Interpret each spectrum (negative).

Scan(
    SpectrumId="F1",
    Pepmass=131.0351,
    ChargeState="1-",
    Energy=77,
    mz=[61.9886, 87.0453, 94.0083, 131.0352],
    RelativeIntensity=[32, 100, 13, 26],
    label=["", "C4H7O2- (loss of CO2)", "", "precursor"]
)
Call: Ion formula C5H7O4-; adduct and structure open. (p = 1.00). Retention time: 10.1 min.

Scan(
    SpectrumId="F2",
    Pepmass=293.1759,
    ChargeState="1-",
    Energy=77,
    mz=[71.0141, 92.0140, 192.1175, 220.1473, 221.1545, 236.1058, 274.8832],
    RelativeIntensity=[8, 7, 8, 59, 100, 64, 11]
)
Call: No confident match or formula. Retention time: 10.2 min.

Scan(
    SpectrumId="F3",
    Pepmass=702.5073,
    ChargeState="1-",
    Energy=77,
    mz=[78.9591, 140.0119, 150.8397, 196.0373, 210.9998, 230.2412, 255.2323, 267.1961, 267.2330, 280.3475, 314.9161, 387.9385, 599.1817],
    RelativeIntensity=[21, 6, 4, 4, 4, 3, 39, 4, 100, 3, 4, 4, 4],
    label=["O3P-", "C2H7NO4P-", "", "C5H11NO5P-", "", "", "C16H31O2-", "C16H27O3-", "C17H31O2-", "", "", "", ""]
)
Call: Fragments are those of a phosphatidylethanolamine. Mass fits PE 16:0_17:1, C38H74NO8P, as [M-H]-. Retention time: 10.2 min.

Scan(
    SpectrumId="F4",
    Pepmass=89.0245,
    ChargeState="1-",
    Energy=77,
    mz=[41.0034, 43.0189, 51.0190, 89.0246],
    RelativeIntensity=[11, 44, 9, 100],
    label=["C2HO- (loss of CH4O2)", "C2H3O- (loss of CH2O2)", "", "precursor"]
)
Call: Ion formula C3H5O3-; adduct and structure open. (p = 1.00). Retention time: 10.2 min.

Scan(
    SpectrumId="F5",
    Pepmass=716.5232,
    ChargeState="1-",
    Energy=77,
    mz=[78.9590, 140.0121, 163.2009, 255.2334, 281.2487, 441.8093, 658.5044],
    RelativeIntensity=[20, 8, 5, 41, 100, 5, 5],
    label=["O3P-", "C2H7NO4P-", "", "C16H31O2-", "C18H33O2-", "", ""]
)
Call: Level 3: PE 16:0_18:1 | C39H76NO8P | [M-H]-. Retention time: 10.2 min.

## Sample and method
Source: Escherichia coli
Mass spectrometer: Thermo Orbitrap Exploris 240
This injection: time: 2 h; strain: clinical isolate; material: bacterial cell pellet; dose: 4x MIC; timepoint: 2h; sample source: E coli bacteria medium supernatant
Dataset: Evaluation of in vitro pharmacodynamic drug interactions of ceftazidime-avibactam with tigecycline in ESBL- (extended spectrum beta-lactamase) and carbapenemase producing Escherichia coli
